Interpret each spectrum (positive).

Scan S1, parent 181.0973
181.0973 / 100.0 (C9H13N2O2+ precursor) | 163.0868 / 46.3 (C9H11N2O+ (loss of H2O)) | 136.0996 / 3.0 | 135.0917 / 35.0 (C8H11N2+ (loss of CH2O2)) | 122.0839 / 1.5 | 121.0761 / 5.4 (C7H9N2+ (loss of C2H4O2)) | 111.9685 / 1.2 | 109.0759 / 1.2 | 107.0856 / 2.0 (C8H11+ (loss of CH2N2O2))
Composition C9H13N2O2+; not identified further. Estimated probability 1.00. RT = 111 s

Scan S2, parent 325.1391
325.1385 / 100.0 (C15H21N2O6+ precursor) | 307.1282 / 14.3 (C15H19N2O5+ (loss of H2O)) | 281.1492 / 77.6 (C14H21N2O4+ (loss of CO2)) | 263.1381 / 5.2 (C14H19N2O3+ (loss of CH2O3)) | 210.1314 / 2.1 | 191.0816 / 76.1 (C10H11N2O2+) | 154.1418 / 2.7 | 147.0917 / 66.4 (C9H11N2+) | 139.0977 / 2.1 | 122.0712 / 4.3 | 99.0440 / 1.9
Ion C15H21N2O6+, likely [M+H]+ of C15H20N2O6; structure open. Estimated probability 0.73. RT = 112 s.
Ranked candidates for C15H20N2O6 [M+H]+: Quinoxalinedione + 2Methyl +, Cc1cc2[nH]c(=O)c(=O)n(CC(O)C(O)C(O)CO)c2cc1C 0.20; Cc1cc2nc(C(=O)O)n(CC(O)C(O)C(O)CO)c2cc1C (in silico) 0.16; not listed 0.64

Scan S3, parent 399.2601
399.2614 / 12.9 (C19H35N4O5+ precursor) | 353.2549 / 4.8 (C18H33N4O3+ (loss of CH2O2)) | 282.1808 / 43.9 (C14H24N3O3+) | 254.1861 / 100.0 (C13H24N3O2+) | 253.1549 / 3.3 | 229.1549 / 4.0 (C11H21N2O3+) | 226.1915 / 2.3 | 212.1760 / 2.1 | 211.0940 / 11.0 | 209.1648 / 10.7 (C12H21N2O+) | 195.1492 / 5.2 (C11H19N2O+) | 187.1078 / 2.1 | 173.0919 / 8.4 (C7H13N2O3+) | 155.1180 / 29.8 (C8H15N2O+) | 143.1180 / 7.1 (C7H15N2O+) | 138.0913 / 12.4 (C8H12NO+) | 126.0913 / 86.4 (C7H12NO+) | 116.0703 / 2.3 | 96.0808 / 8.1 (C6H10N+) | 86.0966 / 5.1 (C5H12N+) | 84.0809 / 24.9 (C5H10N+)
Ion C19H35N4O5+, likely [M+H]+ of C19H34N4O5; structure open. Estimated probability 0.85. RT = 114 s

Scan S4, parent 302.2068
302.2069 / 4.3 (C14H28N3O4+ precursor) | 203.1391 / 57.7 (C9H19N2O3+ (loss of C5H9NO)) | 185.1286 / 5.1 (C9H17N2O2+) | 171.1129 / 96.4 (C8H15N2O2+) | 157.1337 / 11.9 (C8H17N2O+) | 143.1180 / 100.0 (C7H15N2O+) | 132.1020 / 44.6 (C6H14NO2+) | 131.1179 / 2.7 | 86.0966 / 33.9 (C5H12N+)
Ion C14H28N3O4+, likely [M+H]+ of C14H27N3O4; structure open. Estimated probability 1.00. RT = 115 s.
Ranked candidates for C14H27N3O4 [M+H]+: Val-Ala-Ile, CCC(C)C(NC(=O)C(C)NC(=O)C(N)C(C)C)C(=O)O 0.12; Val-Ala-Leu, CC(C)CC(NC(=O)C(C)NC(=O)C(N)C(C)C)C(=O)O 0.09; not listed 0.79

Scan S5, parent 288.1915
243.1694 / 8.0 (C12H23N2O3+ (loss of CH3NO)) | 213.1593 / 3.8 | 189.1234 / 100.0 (C8H17N2O3+ (loss of C5H9NO)) | 185.1647 / 7.2 (C10H21N2O+) | 175.1176 / 4.6 | 171.1132 / 13.9 (C8H15N2O2+) | 157.0974 / 80.0 (C7H13N2O2+) | 143.1180 / 50.8 (C7H15N2O+) | 141.1471 / 4.4 | 140.1433 / 2.2 | 132.1019 / 69.0 (C6H14NO2+) | 129.1022 / 44.8 (C6H13N2O+) | 86.0966 / 75.4 (C5H12N+)
Ion C13H26N3O4+, likely [M+H]+ of C13H25N3O4; structure open. Estimated probability 0.99. RT = 116 s.
Ranked candidates for C13H25N3O4 [M+H]+: Val-Gly-Leu, CC(C)CC(NC(=O)CNC(=O)C(N)C(C)C)C(=O)O 0.23; Val-Gly-Ile, CCC(C)C(NC(=O)CNC(=O)C(N)C(C)C)C(=O)O 0.16; not listed 0.61

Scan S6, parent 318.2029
300.1922 / 4.3 (C14H26N3O4+ (loss of H2O)) | 219.1342 / 100.0 (C9H19N2O4+ (loss of C5H9NO)) | 205.1189 / 2.8 | 201.1235 / 10.7 (C9H17N2O3+) | 187.1078 / 74.0 (C8H15N2O3+) | 183.1133 / 2.3 | 173.1285 / 25.9 (C8H17N2O2+) | 159.1129 / 62.8 (C7H15N2O2+) | 141.1019 / 4.3 (C7H13N2O+) | 132.1020 / 42.7 (C6H14NO2+) | 114.0913 / 4.7 (C6H12NO+) | 111.0917 / 3.4 | 86.0966 / 30.6 (C5H12N+)
Ion C14H28N3O5+, likely [M+H]+ of C14H27N3O5; structure open. Estimated probability 1.00. RT = 116 s

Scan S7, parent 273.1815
273.1815 / 20.3 (C13H25N2O4+ precursor) | 256.0969 / 7.7 | 255.1122 / 4.3 | 227.1753 / 4.7 (C12H23N2O2+ (loss of CH2O2)) | 214.0863 / 5.4 | 188.0706 / 2.1 | 174.1126 / 17.9 (C8H16NO3+ (loss of C5H9NO)) | 130.0652 / 2.2 | 128.1437 / 2.3 | 128.1071 / 17.7 (C7H14NO+) | 114.0915 / 100.0 (C6H12NO+) | 86.0966 / 23.8 (C5H12N+)
Ion C13H25N2O4+, likely [M+H]+ of C13H24N2O4; structure open. Class: Carboxylic acids and derivatives. Estimated probability 0.95. RT = 125 s

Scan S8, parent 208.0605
208.0605 / 100.0 (C10H10NO4+ precursor) | 162.0551 / 44.6 (C9H8NO2+ (loss of CH2O2)) | 134.0601 / 19.1 (C8H8NO+ (loss of C2H2O3)) | 121.0284 / 7.0 (C7H5O2+ (loss of C3H5NO2)) | 120.0444 / 1.7 | 107.0491 / 4.3 (C7H7O+)
Ion C10H10NO4+, likely [M+H]+ of C10H9NO4; structure open. Estimated probability 0.78. RT = 127 s.
Ranked candidates: 6,8-dihydroxy-3,4-dihydroisoquinoline-3-carboxylic acid, O=C(O)C1Cc2cc(O)cc(O)c2C=N1 as [M+H]+ 0.06; 2-(3-oxo-1,4-benzoxazin-4-yl)acetic acid, O=C(O)CN1C(=O)COc2ccccc21 as [M+H]+ 0.04; C=C1OC2C=C(C(=O)O)CC(O)C2NC1=O as [M+H-H2O]+ (in silico) 0.03; not listed 0.87

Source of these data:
Organism or sample type: Amycolatopsis
MS platform: Q-Exactive
Study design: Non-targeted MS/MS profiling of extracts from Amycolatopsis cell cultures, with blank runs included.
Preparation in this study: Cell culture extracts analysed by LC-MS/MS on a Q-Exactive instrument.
Sample metadata: method: Q-Exactive LC-MS/MS; material: cell culture extract
Study: Amycolatopsis Extracts
MassIVE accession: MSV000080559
